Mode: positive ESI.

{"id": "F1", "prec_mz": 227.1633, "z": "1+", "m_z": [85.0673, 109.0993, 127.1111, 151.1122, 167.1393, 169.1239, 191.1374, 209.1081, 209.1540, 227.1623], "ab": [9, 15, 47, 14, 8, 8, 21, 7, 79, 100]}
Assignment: C13H23O3+; most likely C13H22O3 as [M+H]+. No structure assigned. Elutes at 178 s.
Peak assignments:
- 127.1111 C8H15O+
- 151.1122 C10H15O+ (loss of C3H8O2)
- 169.1239 C10H17O2+ (loss of C3H6O)
- 209.1540 C13H21O2+ (loss of H2O)
- 227.1623 C13H23O3+ (precursor)

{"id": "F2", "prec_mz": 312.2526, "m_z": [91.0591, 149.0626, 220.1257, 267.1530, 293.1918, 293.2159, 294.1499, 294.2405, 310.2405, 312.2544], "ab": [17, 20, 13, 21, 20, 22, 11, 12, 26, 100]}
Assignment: Not annotated. Elutes at 216 s.

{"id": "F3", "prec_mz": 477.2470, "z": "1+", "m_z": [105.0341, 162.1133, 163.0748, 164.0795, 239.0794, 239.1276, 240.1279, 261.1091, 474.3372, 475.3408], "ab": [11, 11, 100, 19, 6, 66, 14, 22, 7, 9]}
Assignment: C26H37O8+; most likely C13H18O4 as [2M+H]+. No structure assigned. Likely class: Benzene and substituted derivatives. This ion alone may not settle the call. Elutes at 243 s.
Peak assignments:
- 105.0341 C7H5O+
- 163.0748 C10H11O2+
- 239.1276 C13H19O4+

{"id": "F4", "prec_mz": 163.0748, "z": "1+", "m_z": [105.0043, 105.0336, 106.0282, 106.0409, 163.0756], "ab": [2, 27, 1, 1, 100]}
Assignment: Composition C10H11O2+; not identified further. Possibly formed in the source. Elutes at 244 s.
Peak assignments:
- 105.0336 C7H5O+ (loss of C3H6O)
- 163.0756 C10H11O2+ (precursor)

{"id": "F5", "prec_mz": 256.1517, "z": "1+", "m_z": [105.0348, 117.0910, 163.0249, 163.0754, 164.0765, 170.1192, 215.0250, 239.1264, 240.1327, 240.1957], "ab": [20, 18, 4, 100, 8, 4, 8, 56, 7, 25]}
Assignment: C13H22NO4+; most likely C13H18O4 as [M+NH4]+. No structure assigned. Likely class: Benzene and substituted derivatives. Elutes at 246 s.
Peak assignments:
- 105.0348 C7H5O+
- 117.0910 C6H13O2+
- 163.0754 C10H11O2+ (loss of C3H11NO2)
- 239.1264 C13H19O4+ (loss of NH3)

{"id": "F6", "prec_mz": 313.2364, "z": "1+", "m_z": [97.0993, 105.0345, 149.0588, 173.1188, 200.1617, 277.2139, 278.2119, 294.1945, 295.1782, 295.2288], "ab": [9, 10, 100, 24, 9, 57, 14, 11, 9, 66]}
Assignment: Composition C18H33O4+; not identified further. Elutes at 250 s.
Peak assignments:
- 105.0345 C7H5O+
- 149.0588 C9H9O2+
- 173.1188 C9H17O3+
- 277.2139 C18H29O2+ (loss of 2 H2O)
- 295.2288 C18H31O3+ (loss of H2O)

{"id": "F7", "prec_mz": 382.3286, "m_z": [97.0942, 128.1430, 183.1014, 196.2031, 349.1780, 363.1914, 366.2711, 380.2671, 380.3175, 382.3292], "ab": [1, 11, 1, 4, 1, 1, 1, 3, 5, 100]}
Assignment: Not annotated. Elutes at 280 s.

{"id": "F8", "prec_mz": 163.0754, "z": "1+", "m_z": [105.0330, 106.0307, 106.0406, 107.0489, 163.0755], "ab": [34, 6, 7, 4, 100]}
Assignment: Composition C10H11O2+; not identified further. Possibly formed in the source. Elutes at 280 s.
Peak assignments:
- 105.0330 C7H5O+ (loss of C3H6O)
- 107.0489 C7H7O+ (loss of C3H4O)
- 163.0755 C10H11O2+ (precursor)

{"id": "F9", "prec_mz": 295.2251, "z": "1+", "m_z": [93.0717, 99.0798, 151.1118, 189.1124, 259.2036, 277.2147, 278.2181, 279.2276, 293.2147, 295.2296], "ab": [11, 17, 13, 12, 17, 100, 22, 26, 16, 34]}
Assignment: Composition C18H31O3+; not identified further. Likely class: Fatty Acyls. Elutes at 308 s.
Peak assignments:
- 93.0717 C7H9+
- 99.0798 C6H11O+
- 151.1118 C10H15O+
- 259.2036 C18H27O+ (loss of 2 H2O)
- 277.2147 C18H29O2+ (loss of H2O)
- 295.2296 C18H31O3+ (precursor)

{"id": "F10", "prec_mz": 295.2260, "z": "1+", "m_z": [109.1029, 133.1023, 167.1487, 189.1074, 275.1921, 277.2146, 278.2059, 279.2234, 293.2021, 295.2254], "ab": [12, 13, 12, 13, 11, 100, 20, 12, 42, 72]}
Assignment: Composition C18H31O3+; not identified further. Likely class: Fatty Acyls. Elutes at 328 s.
Peak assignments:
- 109.1029 C8H13+
- 133.1023 C10H13+
- 277.2146 C18H29O2+ (loss of H2O)
- 295.2254 C18H31O3+ (precursor)

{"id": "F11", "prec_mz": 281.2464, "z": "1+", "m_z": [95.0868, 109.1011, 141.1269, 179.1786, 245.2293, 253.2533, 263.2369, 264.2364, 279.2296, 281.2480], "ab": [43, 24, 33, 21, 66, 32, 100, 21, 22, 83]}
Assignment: Composition C18H33O2+; not identified further. Likely class: Fatty Acyls. Elutes at 335 s.
Peak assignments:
- 95.0868 C7H11+
- 109.1011 C8H13+
- 141.1269 C9H17O+
- 179.1786 C13H23+
- 245.2293 C18H29+ (loss of 2 H2O)
- 253.2533 C17H33O+ (loss of CO)
- 263.2369 C18H31O+ (loss of H2O)
- 281.2480 C18H33O2+ (precursor)

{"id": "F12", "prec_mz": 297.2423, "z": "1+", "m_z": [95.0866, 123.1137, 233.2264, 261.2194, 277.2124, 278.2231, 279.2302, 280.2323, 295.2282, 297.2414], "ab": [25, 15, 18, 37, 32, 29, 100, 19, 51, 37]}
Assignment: Composition C18H33O3+; not identified further. Elutes at 344 s.
Peak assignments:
- 95.0866 C7H11+
- 233.2264 C17H29+ (loss of CH2O2 + H2O)
- 261.2194 C18H29O+ (loss of 2 H2O)
- 279.2302 C18H31O2+ (loss of H2O)
- 297.2414 C18H33O3+ (precursor)

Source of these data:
Sample origin: Homo sapiens
Mass spectrometer: maXis
Material: skin swab
Clinical group: deceased
Treatment: decomposition of donor body outdoors
Method: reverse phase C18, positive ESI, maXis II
Extract: 80% methanol
Title: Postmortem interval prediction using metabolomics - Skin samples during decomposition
